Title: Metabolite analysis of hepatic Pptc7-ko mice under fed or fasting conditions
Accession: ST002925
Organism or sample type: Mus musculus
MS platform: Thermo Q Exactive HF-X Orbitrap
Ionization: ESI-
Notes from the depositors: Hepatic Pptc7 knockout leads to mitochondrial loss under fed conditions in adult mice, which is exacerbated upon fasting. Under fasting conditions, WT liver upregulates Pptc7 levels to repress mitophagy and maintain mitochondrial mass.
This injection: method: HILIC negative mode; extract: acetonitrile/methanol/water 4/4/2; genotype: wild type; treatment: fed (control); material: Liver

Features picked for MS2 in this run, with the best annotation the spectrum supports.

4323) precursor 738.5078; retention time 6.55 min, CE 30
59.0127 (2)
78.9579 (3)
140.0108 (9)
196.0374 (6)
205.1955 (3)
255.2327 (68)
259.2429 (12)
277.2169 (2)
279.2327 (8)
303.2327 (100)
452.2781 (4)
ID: PE 16:0_20:4, C41H74NO8P, [M-H]-; phosphatidylethanolamine by its class-specific fragments.
Peaks:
140.0108 C2H7NO4P-
196.0374 C5H11NO5P-

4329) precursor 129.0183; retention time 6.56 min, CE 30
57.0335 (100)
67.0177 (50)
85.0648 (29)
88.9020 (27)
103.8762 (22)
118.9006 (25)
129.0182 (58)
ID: Ion formula C5H5O4-; adduct and structure open.
Peaks:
57.0335 C3H5O-
67.0177 C4H3O-
129.0182 precursor

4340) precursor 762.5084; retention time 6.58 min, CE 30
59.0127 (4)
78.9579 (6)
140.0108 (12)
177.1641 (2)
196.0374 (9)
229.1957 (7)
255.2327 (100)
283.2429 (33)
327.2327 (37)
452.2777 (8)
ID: Head-group and chain ions give phosphatidylethanolamine: PE 16:0_22:6, C43H74NO8P, [M-H]-.
Peaks:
59.0127 C2H3O2-
78.9579 O3P-
140.0108 C2H7NO4P-
196.0374 C5H11NO5P-
229.1957 C17H25-
452.2777 C28H38NO4-

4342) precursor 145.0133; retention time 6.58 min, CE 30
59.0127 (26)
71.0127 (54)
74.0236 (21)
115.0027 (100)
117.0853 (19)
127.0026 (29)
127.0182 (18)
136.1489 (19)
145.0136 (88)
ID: Ion formula C5H5O5-; adduct and structure open.
Peaks:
59.0127 C2H3O2-
71.0127 C3H3O2-
115.0027 C4H3O4-
127.0026 C5H3O4-
145.0136 precursor

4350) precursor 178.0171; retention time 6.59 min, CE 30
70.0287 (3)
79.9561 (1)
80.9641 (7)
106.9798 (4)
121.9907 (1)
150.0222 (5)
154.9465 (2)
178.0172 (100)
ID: Ion C5H8NO4S-, likely [M-H]- of C5H9NO4S; structure open. Likely class: Organic sulfonic acids and derivatives.
Ranked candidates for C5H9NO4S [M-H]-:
0.16 O=CC=CNCCS(=O)(=O)O (in silico)
0.06 2-(prop-2-enoylamino)ethanesulfonic acid, C=CC(=O)NCCS(=O)(=O)O
0.04 C=CN(C=O)CCS(=O)(=O)O (in silico)
0.74 something else
Peaks:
70.0287 C3H4NO-
80.9641 HO3S-
106.9798 C2H3O3S-
121.9907 C2H4NO3S-
150.0222 C4H8NO3S-
178.0172 precursor

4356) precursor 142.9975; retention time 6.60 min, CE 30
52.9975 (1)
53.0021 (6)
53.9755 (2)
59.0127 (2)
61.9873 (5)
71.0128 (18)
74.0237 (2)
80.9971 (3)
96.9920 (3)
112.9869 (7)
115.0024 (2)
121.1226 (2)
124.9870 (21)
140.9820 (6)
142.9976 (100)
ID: Ion formula C5H3O5-; adduct and structure open.
Peaks:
53.0021 C3HO-
59.0127 C2H3O2-
71.0128 C3H3O2-
80.9971 C4HO2-
96.9920 C4HO3-
112.9869 C4HO4-
115.0024 C4H3O4-
142.9976 precursor

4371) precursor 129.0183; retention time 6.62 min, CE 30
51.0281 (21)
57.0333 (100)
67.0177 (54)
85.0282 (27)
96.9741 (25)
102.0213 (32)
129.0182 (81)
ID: Ion formula C5H5O4-; adduct and structure open.
Peaks:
57.0333 C3H5O-
67.0177 C4H3O-
85.0282 C4H5O2-
129.0182 precursor

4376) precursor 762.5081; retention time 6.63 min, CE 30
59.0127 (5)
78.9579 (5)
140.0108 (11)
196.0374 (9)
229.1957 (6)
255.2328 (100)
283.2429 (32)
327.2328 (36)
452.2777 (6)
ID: phosphatidylethanolamine; PE 16:0_22:6; C43H74NO8P; [M-H]-.
Peaks:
59.0127 C2H3O2-
78.9579 O3P-
140.0108 C2H7NO4P-
196.0374 C5H11NO5P-
229.1957 C17H25-
452.2777 C28H38NO4-

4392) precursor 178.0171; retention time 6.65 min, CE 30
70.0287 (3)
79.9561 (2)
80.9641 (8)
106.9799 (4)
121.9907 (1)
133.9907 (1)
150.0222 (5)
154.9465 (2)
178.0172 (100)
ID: Ion C5H8NO4S-, likely [M-H]- of C5H9NO4S; structure open.
Ranked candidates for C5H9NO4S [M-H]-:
0.16 O=CC=CNCCS(=O)(=O)O (in silico)
0.06 2-(prop-2-enoylamino)ethanesulfonic acid, C=CC(=O)NCCS(=O)(=O)O
0.04 C=CN(C=O)CCS(=O)(=O)O (in silico)
0.74 something else
Peaks:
70.0287 C3H4NO-
80.9641 HO3S-
106.9799 C2H3O3S-
121.9907 C2H4NO3S-
133.9907 C3H4NO3S-
150.0222 C4H8NO3S-
178.0172 precursor

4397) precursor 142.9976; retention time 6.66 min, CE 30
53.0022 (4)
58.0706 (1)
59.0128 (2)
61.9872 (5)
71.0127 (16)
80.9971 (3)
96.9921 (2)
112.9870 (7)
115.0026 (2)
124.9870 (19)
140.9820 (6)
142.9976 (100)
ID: Ion formula C5H3O5-; adduct and structure open.
Peaks:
53.0022 C3HO-
59.0128 C2H3O2-
71.0127 C3H3O2-
80.9971 C4HO2-
96.9921 C4HO3-
112.9870 C4HO4-
115.0026 C4H3O4-
142.9976 precursor

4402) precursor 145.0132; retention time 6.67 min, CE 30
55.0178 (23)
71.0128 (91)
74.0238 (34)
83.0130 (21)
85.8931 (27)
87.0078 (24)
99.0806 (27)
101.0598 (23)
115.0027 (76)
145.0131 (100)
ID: Ion formula C5H5O5-; adduct and structure open.
Peaks:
55.0178 C3H3O-
71.0128 C3H3O2-
83.0130 C4H3O2-
87.0078 C3H3O3-
115.0027 C4H3O4-
145.0131 precursor

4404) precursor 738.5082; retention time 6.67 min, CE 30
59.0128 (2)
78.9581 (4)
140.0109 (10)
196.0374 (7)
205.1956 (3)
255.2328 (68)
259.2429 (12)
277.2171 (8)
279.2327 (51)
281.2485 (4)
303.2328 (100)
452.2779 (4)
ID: Fragments are those of a phosphatidylethanolamine. Mass fits PE 36:4, C41H74NO8P, as [M-H]-.
Peaks:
78.9581 O3P-
140.0109 C2H7NO4P-
196.0374 C5H11NO5P-

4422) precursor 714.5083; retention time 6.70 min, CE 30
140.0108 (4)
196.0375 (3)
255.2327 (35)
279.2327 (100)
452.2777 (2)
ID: Lipid: PE 16:0_18:2 (C39H74NO8P, [M-H]-). Double-bond positions are not determined.

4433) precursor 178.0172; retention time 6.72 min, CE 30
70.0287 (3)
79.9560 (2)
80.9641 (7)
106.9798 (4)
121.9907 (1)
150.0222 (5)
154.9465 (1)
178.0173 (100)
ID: Ion C5H8NO4S-, likely [M-H]- of C5H9NO4S; structure open. Likely class: Organic sulfonic acids and derivatives.
Ranked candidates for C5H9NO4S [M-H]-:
0.16 O=CC=CNCCS(=O)(=O)O (in silico)
0.06 2-(prop-2-enoylamino)ethanesulfonic acid, C=CC(=O)NCCS(=O)(=O)O
0.04 C=CN(C=O)CCS(=O)(=O)O (in silico)
0.74 something else
Peaks:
70.0287 C3H4NO-
80.9641 HO3S-
106.9798 C2H3O3S-
121.9907 C2H4NO3S-
150.0222 C4H8NO3S-
178.0173 precursor

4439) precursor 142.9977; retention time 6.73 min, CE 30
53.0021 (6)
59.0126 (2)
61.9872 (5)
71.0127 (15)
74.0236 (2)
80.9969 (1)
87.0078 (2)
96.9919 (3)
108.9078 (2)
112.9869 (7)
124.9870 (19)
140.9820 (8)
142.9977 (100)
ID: Ion formula C5H3O5-; adduct and structure open.
Peaks:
53.0021 C3HO-
59.0126 C2H3O2-
71.0127 C3H3O2-
80.9969 C4HO2-
87.0078 C3H3O3-
96.9919 C4HO3-
112.9869 C4HO4-
142.9977 precursor

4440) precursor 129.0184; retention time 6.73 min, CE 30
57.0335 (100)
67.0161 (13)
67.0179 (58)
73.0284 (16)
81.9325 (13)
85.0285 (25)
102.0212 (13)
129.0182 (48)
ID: Ion formula C5H5O4-; adduct and structure open.
Peaks:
57.0335 C3H5O-
67.0179 C4H3O-
73.0284 C3H5O2-
85.0285 C4H5O2-
129.0182 precursor

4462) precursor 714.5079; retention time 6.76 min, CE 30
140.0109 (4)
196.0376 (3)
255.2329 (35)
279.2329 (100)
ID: Lipid: PE 16:0_18:2 (C39H74NO8P, [M-H]-). Chain lengths come from the fragments; sn-positions and double-bond positions are open.

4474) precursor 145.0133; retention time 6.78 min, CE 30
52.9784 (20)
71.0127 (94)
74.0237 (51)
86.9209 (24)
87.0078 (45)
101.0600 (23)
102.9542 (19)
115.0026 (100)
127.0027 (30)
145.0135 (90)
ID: Ion formula C5H5O5-; adduct and structure open.
Peaks:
71.0127 C3H3O2-
87.0078 C3H3O3-
115.0026 C4H3O4-
127.0027 C5H3O4-
145.0135 precursor
